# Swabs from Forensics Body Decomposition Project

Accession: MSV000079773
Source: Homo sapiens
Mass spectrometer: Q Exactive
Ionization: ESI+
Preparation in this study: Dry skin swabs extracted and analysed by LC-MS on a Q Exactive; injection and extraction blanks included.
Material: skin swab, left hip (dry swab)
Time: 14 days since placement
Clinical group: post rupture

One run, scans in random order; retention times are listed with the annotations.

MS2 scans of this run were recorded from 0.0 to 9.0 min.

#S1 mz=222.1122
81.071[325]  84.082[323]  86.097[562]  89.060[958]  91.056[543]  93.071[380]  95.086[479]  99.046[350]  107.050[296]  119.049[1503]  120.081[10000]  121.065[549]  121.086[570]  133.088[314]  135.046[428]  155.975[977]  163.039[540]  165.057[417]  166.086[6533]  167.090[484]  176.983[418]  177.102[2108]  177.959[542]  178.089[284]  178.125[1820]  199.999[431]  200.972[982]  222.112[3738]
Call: Ion C12H16NO3+, likely [M+H]+ of C12H15NO3; structure open. (p = 0.95). Elutes at 0.9 min.
Structure candidates for C12H15NO3 [M+H]+, most likely first: 47% 3-phenyl-2-(propanoylamino)propanoic acid, CCC(=O)NC(Cc1ccccc1)C(=O)O; 53% none of these
Peak assignments: 86.097 C5H12N+ loss of C7H4O3; 95.086 C7H11+ loss of C5H5NO3; 119.049 C8H7O+ loss of C4H9NO2; 120.081 C8H10N+ loss of C4H6O3; 121.065 C8H9O+ loss of C4H7NO2; 163.039 C9H7O3+ loss of C3H9N; 166.086 C9H12NO2+ loss of C3H4O; 222.112 C12H16NO3+ (precursor)

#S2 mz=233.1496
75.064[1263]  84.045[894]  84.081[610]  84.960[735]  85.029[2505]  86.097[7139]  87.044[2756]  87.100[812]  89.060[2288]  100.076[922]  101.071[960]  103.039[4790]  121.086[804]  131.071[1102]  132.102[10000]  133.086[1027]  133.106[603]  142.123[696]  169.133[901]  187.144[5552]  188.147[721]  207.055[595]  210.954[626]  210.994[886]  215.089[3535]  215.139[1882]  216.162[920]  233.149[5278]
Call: Ion C10H21N2O4+, likely [M+H]+ of C10H20N2O4; structure open. Class: Carboxylic acids and derivatives. (p = 0.99). Elutes at 0.7 min.
Structure candidates for C10H20N2O4 [M+H]+, most likely first: 7% Threonylleucine, CC(C)CC(NC(=O)C(N)C(C)O)C(=O)O; 4% Thr-Ile, CCC(C)C(NC(=O)C(N)C(C)O)C(=O)O; 89% none of these
Peak assignments: 84.045 C4H6NO+ loss of C6H15NO3; 84.081 C5H10N+ loss of C5H11NO4; 85.029 C4H5O2+ loss of C6H16N2O2; 86.097 C5H12N+ loss of C5H9NO4; 87.044 C4H7O2+ loss of C6H14N2O2; 89.060 C4H9O2+ loss of C6H12N2O2; 100.076 C5H10NO+ loss of C5H11NO3; 101.071 C4H9N2O+ loss of C6H12O3; 103.039 C4H7O3+ loss of C6H14N2O; 131.071 C6H11O3+ loss of C4H10N2O; 132.102 C6H14NO2+ loss of C4H7NO2; 142.123 C8H16NO+ loss of C2H5NO3; 169.133 C9H17N2O+ loss of CH2O2 + H2O; 187.144 C9H19N2O2+ loss of CH2O2; 215.139 C10H19N2O3+ loss of H2O; 233.149 C10H21N2O4+ (precursor)

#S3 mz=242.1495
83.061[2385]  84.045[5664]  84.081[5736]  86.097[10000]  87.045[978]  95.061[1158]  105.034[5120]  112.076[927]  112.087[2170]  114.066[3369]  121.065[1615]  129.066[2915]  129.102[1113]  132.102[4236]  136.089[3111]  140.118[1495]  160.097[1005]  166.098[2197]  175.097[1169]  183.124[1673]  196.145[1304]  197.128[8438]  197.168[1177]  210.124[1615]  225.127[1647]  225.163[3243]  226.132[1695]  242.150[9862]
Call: Best ion formula, uncertain: C11H20N3O3+. (p = 0.53). Elutes at 0.6 min.
Peak assignments: 83.061 C4H7N2+ loss of C7H13NO3; 84.045 C4H6NO+ loss of C7H14N2O2; 84.081 C5H10N+ loss of C6H10N2O3; 86.097 C5H12N+ loss of C6H8N2O3; 95.061 C5H7N2+ loss of C6H13NO3; 105.034 C7H5O+ loss of C4H15N3O2; 112.076 C6H10NO+ loss of C5H10N2O2; 112.087 C5H10N3+ loss of C6H10O3; 114.066 C4H8N3O+ loss of C7H12O2; 121.065 C8H9O+ loss of C3H11N3O2; 129.066 C5H9N2O2+ loss of C6H11NO; 129.102 C6H13N2O+ loss of C5H7NO2; 132.102 C6H14NO2+ loss of C5H6N2O; 136.089 C9H12O+•; 140.118 C7H14N3+ loss of C4H6O3; 160.097 C7H14NO3+ loss of C4H6N2; 166.098 C8H12N3O+ loss of C3H8O2; 196.145 C10H18N3O+ loss of CH2O2; 197.128 C10H17N2O2+ loss of CH3NO; 210.124 C10H16N3O2+ loss of CH4O; 226.132 C11H18N2O3+•; 242.150 C11H20N3O3+ (precursor)

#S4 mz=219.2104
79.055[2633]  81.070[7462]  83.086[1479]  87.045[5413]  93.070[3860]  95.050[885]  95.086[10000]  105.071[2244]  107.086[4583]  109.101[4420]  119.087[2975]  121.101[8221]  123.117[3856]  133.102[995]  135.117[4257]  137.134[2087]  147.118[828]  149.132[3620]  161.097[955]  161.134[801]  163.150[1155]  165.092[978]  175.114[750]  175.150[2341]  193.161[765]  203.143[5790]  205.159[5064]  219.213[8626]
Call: The ion is C16H27+. (p = 1.00). Elutes at 0.2 min.
Peak assignments: 79.055 C6H7+ loss of C10H20; 81.070 C6H9+ loss of C10H18; 83.086 C6H11+ loss of C10H16; 93.070 C7H9+ loss of C9H18; 95.086 C7H11+ loss of C9H16; 107.086 C8H11+ loss of C8H16; 109.101 C8H13+ loss of C8H14; 123.117 C9H15+ loss of C7H12; 135.117 C10H15+ loss of C6H12; 147.118 C11H15+ loss of C5H12; 149.132 C11H17+ loss of C5H10; 161.134 C12H17+ loss of C4H10; 219.213 C16H27+ (precursor)

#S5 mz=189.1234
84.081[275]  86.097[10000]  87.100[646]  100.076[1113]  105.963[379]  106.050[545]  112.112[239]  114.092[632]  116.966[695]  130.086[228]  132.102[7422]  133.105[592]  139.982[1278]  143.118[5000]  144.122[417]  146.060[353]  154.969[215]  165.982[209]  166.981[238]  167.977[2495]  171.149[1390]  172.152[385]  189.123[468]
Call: Ion C8H17N2O3+, likely [M+H]+ of C8H16N2O3; structure open. (p = 0.96). Elutes at 0.7 min.
Structure candidates for C8H16N2O3 [M+H]+, most likely first: 34% Gly-Leu, CC(C)CC(NC(=O)CN)C(=O)O; 8% Gly-Ile, CCC(C)C(NC(=O)CN)C(=O)O; 58% none of these
Peak assignments: 86.097 C5H12N+ loss of C3H5NO3; 100.076 C5H10NO+ loss of C3H7NO2; 106.050 C3H8NO3+ loss of C5H9N; 114.092 C6H12NO+ loss of C2H5NO2; 132.102 C6H14NO2+ loss of C2H3NO; 143.118 C7H15N2O+ loss of CH2O2; 189.123 C8H17N2O3+ (precursor)

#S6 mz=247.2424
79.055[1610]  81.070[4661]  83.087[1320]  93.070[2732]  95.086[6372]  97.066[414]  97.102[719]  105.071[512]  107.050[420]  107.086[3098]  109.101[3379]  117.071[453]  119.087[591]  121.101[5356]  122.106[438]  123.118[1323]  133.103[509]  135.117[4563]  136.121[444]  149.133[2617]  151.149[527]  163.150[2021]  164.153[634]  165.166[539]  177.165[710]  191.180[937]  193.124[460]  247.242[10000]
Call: The ion is C18H31+. (p = 1.00). Elutes at 0.2 min.
Peak assignments: 79.055 C6H7+ loss of C12H24; 81.070 C6H9+ loss of C12H22; 83.087 C6H11+ loss of C12H20; 93.070 C7H9+ loss of C11H22; 95.086 C7H11+ loss of C11H20; 97.102 C7H13+ loss of C11H18; 107.086 C8H11+ loss of C10H20; 109.101 C8H13+ loss of C10H18; 119.087 C9H11+ loss of C9H20; 135.117 C10H15+ loss of C8H16; 149.133 C11H17+ loss of C7H14; 151.149 C11H19+ loss of C7H12; 177.165 C13H21+ loss of C5H10; 191.180 C14H23+ loss of C4H8; 247.242 C18H31+ (precursor)

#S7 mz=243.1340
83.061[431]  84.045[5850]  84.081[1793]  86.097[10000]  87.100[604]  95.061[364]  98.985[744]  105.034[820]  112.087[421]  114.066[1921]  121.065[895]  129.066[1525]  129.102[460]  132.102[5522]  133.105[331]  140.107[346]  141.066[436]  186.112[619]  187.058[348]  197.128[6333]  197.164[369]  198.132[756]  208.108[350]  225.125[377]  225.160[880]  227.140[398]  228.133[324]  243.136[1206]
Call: Level 3: related to the [M+H]+ ion of Pyroglutamylvaline, CC(C)C(NC(=O)C1CCC(=O)N1)C(=O)O, with +CH2 (+14.0157 Da). 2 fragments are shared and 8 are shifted. Likely C11H18N2O4, observed as [M+H]+. The link is tentative. Elutes at 0.6 min.
Peak assignments: 84.045 C4H6NO+ loss of C7H13NO3; 84.081 C5H10N+ loss of C6H9NO4; 86.097 C5H12N+ loss of C6H7NO4; 129.066 C5H9N2O2+ loss of C6H10O2; 132.102 C6H14NO2+ loss of C5H5NO2; 197.128 C10H17N2O2+ loss of CH2O2; 225.125 C11H17N2O3+ loss of H2O; 243.136 C11H19N2O4+ (precursor)

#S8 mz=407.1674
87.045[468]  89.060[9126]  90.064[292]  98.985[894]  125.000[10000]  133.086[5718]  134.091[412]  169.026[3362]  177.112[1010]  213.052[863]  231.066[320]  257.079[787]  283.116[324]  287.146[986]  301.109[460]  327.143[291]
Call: Ion C14H32O11P+, likely [M+H]+ of C14H31O11P; structure open. (p = 0.99). Elutes at 1.2 min.
Structure candidates for C14H31O11P [M+H]+, most likely first: 20% O=P(O)(O)OCCOCCOCCOCCOCCOCCOCCO (in silico); 80% none of these
Peak assignments: 89.060 C4H9O2+; 98.985 H4O4P+; 125.000 C2H6O4P+; 169.026 C4H10O5P+; 177.112 C8H17O4+; 213.052 C6H14O6P+ loss of C8H18O5; 257.079 C8H18O7P+ loss of C6H14O4

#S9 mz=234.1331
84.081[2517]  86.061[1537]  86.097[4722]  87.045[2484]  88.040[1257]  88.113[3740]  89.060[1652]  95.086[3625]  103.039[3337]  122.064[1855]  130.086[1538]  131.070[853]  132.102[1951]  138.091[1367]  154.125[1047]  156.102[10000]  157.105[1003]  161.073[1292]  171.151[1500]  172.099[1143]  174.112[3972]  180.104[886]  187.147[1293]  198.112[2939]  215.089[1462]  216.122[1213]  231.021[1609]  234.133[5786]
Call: Ion C10H20NO5+, likely [M+H]+ of C10H19NO5; structure open. (p = 0.93). Elutes at 0.5 min.
Peak assignments: 84.081 C5H10N+ loss of C5H10O5; 86.061 C4H8NO+ loss of C6H12O4; 86.097 C5H12N+ loss of C5H8O5; 87.045 C4H7O2+ loss of C6H13NO3; 88.040 C3H6NO2+ loss of C7H14O3; 88.113 C5H14N+ loss of C5H6O5; 89.060 C4H9O2+ loss of C6H11NO3; 95.086 C7H11+ loss of C3H9NO5; 103.039 C4H7O3+ loss of C6H13NO2; 130.086 C6H12NO2+ loss of C4H8O3; 131.070 C6H11O3+ loss of C4H9NO2; 132.102 C6H14NO2+ loss of C4H6O3; 138.091 C8H12NO+ loss of C2H8O4; 156.102 C8H14NO2+ loss of C2H6O3; 174.112 C8H16NO3+ loss of C2H4O2; 198.112 C10H16NO3+ loss of 2 H2O; 216.122 C10H18NO4+ loss of H2O; 234.133 C10H20NO5+ (precursor)

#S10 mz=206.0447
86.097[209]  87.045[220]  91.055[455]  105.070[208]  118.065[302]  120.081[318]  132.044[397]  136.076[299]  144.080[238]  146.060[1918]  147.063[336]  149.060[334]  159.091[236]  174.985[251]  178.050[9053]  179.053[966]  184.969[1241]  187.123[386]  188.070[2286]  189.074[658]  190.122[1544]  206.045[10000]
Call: Ion C10H8NO4+, likely [M+H]+ of C10H7NO4; structure open. (p = 0.96). Elutes at 1.3 min.
Structure candidates for C10H7NO4 [M+H]+, most likely first: 19% xanthurenic acid, O=C(O)c1cc(O)c2cccc(O)c2n1; 6% 6-hydroxykynurenic acid, O=C(O)c1cc(=O)c2cc(O)ccc2[nH]1; 75% none of these
Peak assignments: 91.055 C7H7+ loss of C3HNO4; 132.044 C8H6NO+ loss of C2H2O3; 178.050 C9H8NO3+ loss of CO; 206.045 C10H8NO4+ (precursor)

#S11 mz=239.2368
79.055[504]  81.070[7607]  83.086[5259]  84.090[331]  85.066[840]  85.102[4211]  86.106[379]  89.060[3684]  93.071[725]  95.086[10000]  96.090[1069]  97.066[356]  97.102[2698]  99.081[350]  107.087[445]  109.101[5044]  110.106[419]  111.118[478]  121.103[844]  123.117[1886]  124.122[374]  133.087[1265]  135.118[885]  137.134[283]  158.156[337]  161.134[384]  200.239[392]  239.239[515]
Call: The ion is C16H31O+. (p = 1.00). Elutes at 0.4 min.
Peak assignments: 79.055 C6H7+ loss of C10H24O; 81.070 C6H9+ loss of C10H22O; 83.086 C6H11+ loss of C10H20O; 85.066 C5H9O+ loss of C11H22; 85.102 C6H13+ loss of C10H18O; 93.071 C7H9+ loss of C9H22O; 95.086 C7H11+ loss of C9H20O; 97.102 C7H13+ loss of C9H18O; 107.087 C8H11+ loss of C8H20O; 109.101 C8H13+ loss of C8H18O; 111.118 C8H15+ loss of C8H16O; 123.117 C9H15+ loss of C7H16O; 239.239 C16H31O+ (precursor)

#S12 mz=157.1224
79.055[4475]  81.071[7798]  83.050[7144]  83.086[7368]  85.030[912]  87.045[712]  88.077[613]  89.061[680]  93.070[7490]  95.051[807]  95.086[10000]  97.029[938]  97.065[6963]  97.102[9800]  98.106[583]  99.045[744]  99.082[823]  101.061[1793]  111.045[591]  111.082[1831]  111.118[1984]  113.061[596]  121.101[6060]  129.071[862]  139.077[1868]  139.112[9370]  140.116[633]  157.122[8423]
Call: Ion C9H17O2+, likely [M+H]+ of C9H16O2; structure open. Class: Lactones. (p = 0.97). Elutes at 0.2 min.
Structure candidates for C9H16O2 [M+H]+, most likely first: 31% Delta-nonalactone, CCCCC1CCCC(=O)O1; 10% -Nonanolactone, CCCCCC1CCC(=O)O1; 3% 3-Methyl-4-octanolide, CCCCC1OC(=O)CC1C; 56% none of these
Peak assignments: 79.055 C6H7+ loss of C3H10O2; 81.071 C6H9+ loss of C3H8O2; 83.050 C5H7O+ loss of C4H10O; 83.086 C6H11+ loss of C3H6O2; 85.030 C4H5O2+ loss of C5H12; 93.070 C7H9+ loss of C2H8O2; 95.086 C7H11+ loss of C2H6O2; 97.065 C6H9O+ loss of C3H8O; 97.102 C7H13+ loss of C2H4O2; 99.082 C6H11O+ loss of C3H6O; 101.061 C5H9O2+ loss of C4H8; 113.061 C6H9O2+ loss of C3H8; 139.112 C9H15O+ loss of H2O; 157.122 C9H17O2+ (precursor)

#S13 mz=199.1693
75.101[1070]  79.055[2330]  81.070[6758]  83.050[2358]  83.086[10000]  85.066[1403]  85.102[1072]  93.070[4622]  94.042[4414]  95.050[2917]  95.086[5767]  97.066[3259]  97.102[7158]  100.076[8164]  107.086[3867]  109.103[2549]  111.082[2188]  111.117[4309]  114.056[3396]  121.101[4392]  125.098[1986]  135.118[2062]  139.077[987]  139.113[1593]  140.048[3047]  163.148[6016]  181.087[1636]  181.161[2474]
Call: The ion is C12H23O2+. (p = 0.92). Elutes at 0.2 min.
Peak assignments: 81.070 C6H9+ loss of C6H14O2; 83.086 C6H11+ loss of C6H12O2; 85.066 C5H9O+ loss of C7H14O; 93.070 C7H9+ loss of C5H14O2; 95.086 C7H11+ loss of C5H12O2; 97.102 C7H13+ loss of C5H10O2; 107.086 C8H11+ loss of C4H12O2; 111.117 C8H15+ loss of C4H8O2; 135.118 C10H15+ loss of C2H8O2; 139.113 C9H15O+ loss of C3H8O; 163.148 C12H19+ loss of 2 H2O

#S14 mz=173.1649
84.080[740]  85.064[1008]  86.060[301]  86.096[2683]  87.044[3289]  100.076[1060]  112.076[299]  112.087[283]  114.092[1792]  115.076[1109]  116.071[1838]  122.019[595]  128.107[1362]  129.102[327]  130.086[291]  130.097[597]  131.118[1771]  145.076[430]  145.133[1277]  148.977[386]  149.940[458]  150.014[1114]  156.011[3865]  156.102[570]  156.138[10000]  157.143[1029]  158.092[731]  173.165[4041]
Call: Ion C9H21N2O+, likely [M+H]+ of C9H20N2O; structure open. (p = 0.96). Elutes at 0.6 min.
Peak assignments: 84.080 C5H10N+ loss of C4H11NO; 85.064 C5H9O+ loss of C4H12N2; 86.096 C5H12N+ loss of C4H9NO; 100.076 C5H10NO+ loss of C4H11N; 114.092 C6H12NO+ loss of C3H9N; 128.107 C7H14NO+ loss of C2H7N; 131.118 C6H15N2O+ loss of C3H6; 145.133 C7H17N2O+ loss of C2H4; 156.138 C9H18NO+ loss of NH3; 173.165 C9H21N2O+ (precursor)

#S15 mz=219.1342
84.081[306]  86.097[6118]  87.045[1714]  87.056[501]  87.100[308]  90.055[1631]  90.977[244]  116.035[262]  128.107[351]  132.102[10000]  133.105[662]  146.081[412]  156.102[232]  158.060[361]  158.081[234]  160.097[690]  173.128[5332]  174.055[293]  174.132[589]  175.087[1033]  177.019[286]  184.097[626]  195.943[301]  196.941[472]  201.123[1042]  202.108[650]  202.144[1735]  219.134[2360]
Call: [M+H]+ of C9H18N2O4. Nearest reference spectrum Serylleucine, CC(C)CC(NC(=O)C(N)CO)C(=O)O; the fit is partial, so an isomer is as likely. Elutes at 0.7 min.
Peak assignments: 86.097 C5H12N+ loss of C4H7NO4; 87.056 C3H7N2O+ loss of C6H12O3; 132.102 C6H14NO2+ loss of C3H5NO2; 173.128 C8H17N2O2+ loss of CH2O2; 201.123 C9H17N2O3+ loss of H2O; 219.134 C9H19N2O4+ (precursor)

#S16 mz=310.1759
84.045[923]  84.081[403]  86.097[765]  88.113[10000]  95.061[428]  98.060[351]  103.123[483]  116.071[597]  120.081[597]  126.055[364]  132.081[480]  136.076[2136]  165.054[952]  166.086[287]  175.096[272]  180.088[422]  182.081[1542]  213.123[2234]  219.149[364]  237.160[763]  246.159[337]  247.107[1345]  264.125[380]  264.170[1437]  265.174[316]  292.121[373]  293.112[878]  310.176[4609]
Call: Best ion formula, uncertain: C15H24N3O4+. (p = 0.62). Elutes at 0.6 min.
Peak assignments: 84.045 C4H6NO+; 84.081 C5H10N+; 86.097 C5H12N+; 88.113 C5H14N+; 95.061 C5H7N2+; 103.123 C5H15N2+; 116.071 C5H10NO2+ loss of C10H14N2O2; 120.081 C8H10N+ loss of C7H14N2O4; 132.081 C9H10N+ loss of C6H14N2O4; 136.076 C8H10NO+ loss of C7H14N2O3; 165.054 C9H9O3+ loss of C6H15N3O; 182.081 C9H12NO3+ loss of C6H12N2O; 213.123 C10H17N2O3+ loss of C5H7NO; 237.160 C13H21N2O2+ loss of C2H3NO2; 247.107 C13H15N2O3+ loss of C2H9NO; 264.170 C14H22N3O2+ loss of CH2O2; 310.176 C15H24N3O4+ (precursor)

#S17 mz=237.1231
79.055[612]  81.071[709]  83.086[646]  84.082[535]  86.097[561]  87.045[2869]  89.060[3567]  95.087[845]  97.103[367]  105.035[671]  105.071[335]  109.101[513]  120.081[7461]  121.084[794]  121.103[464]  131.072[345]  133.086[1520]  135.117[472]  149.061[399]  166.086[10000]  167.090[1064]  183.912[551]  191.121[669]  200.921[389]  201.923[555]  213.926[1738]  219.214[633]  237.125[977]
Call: Ion C12H17N2O3+, likely [M+H]+ of C12H16N2O3; structure open. Class: Carboxylic acids and derivatives. (p = 0.96). Elutes at 1.2 min.
Structure candidates for C12H16N2O3 [M+H]+, most likely first: 19% 2-[[2-(methylamino)acetyl]amino]-3-phenylpropanoic acid, CNCC(=O)NC(Cc1ccccc1)C(=O)O (in silico); 4% beta-Ala-Phe, NCCC(=O)NC(Cc1ccccc1)C(=O)O; 77% none of these
Peak assignments: 79.055 C6H7+ loss of C6H10N2O3; 83.086 C6H11+ loss of C6H6N2O3; 86.097 C5H12N+ loss of C7H5NO3; 87.045 C4H7O2+ loss of C8H10N2O; 109.101 C8H13+ loss of C4H4N2O3; 120.081 C8H10N+ loss of C4H7NO3; 135.117 C10H15+ loss of C2H2N2O3; 166.086 C9H12NO2+ loss of C3H5NO; 237.125 C12H17N2O3+ (precursor)

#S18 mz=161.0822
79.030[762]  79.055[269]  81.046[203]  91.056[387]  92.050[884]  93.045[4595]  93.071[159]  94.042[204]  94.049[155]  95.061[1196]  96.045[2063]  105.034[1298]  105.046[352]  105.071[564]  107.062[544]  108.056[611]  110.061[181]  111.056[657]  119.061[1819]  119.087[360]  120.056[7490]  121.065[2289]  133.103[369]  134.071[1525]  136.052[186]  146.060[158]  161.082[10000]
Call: The ion is C8H9N4+. (p = 0.97). Elutes at 0.3 min.
Peak assignments: 79.030 C4H3N2+ loss of C4H6N2; 92.050 C6H6N+ loss of C2H3N3; 93.045 C5H5N2+ loss of C3H4N2; 95.061 C5H7N2+ loss of C3H2N2; 108.056 C5H6N3+ loss of C3H3N; 119.061 C7H7N2+ loss of CH2N2; 120.056 C6H6N3+ loss of C2H3N; 121.065 C6H7N3+•; 134.071 C7H8N3+ loss of HCN; 161.082 C8H9N4+ (precursor)

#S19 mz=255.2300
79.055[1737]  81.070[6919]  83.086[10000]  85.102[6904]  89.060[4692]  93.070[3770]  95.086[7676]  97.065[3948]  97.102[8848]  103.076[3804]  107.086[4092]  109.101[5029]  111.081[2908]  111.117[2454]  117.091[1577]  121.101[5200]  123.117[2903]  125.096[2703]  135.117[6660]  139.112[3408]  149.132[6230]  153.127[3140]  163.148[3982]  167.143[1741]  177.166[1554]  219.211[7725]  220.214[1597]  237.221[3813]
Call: The ion is C16H31O2+. Class: Fatty Acyls. (p = 1.00). Elutes at 0.3 min.
Peak assignments: 79.055 C6H7+ loss of C10H24O2; 81.070 C6H9+ loss of C10H22O2; 83.086 C6H11+ loss of C10H20O2; 85.102 C6H13+ loss of C10H18O2; 93.070 C7H9+ loss of C9H22O2; 95.086 C7H11+ loss of C9H20O2; 97.065 C6H9O+ loss of C10H22O; 97.102 C7H13+ loss of C9H18O2; 103.076 C5H11O2+ loss of C11H20; 107.086 C8H11+ loss of C8H20O2; 109.101 C8H13+ loss of C8H18O2; 111.081 C7H11O+ loss of C9H20O; 111.117 C8H15+ loss of C8H16O2; 117.091 C6H13O2+ loss of C10H18; 123.117 C9H15+ loss of C7H16O2; 125.096 C8H13O+ loss of C8H18O; 135.117 C10H15+ loss of C6H16O2; 139.112 C9H15O+ loss of C7H16O; 153.127 C10H17O+ loss of C6H14O; 167.143 C11H19O+ loss of C5H12O; 219.211 C16H27+ loss of 2 H2O; 237.221 C16H29O+ loss of H2O
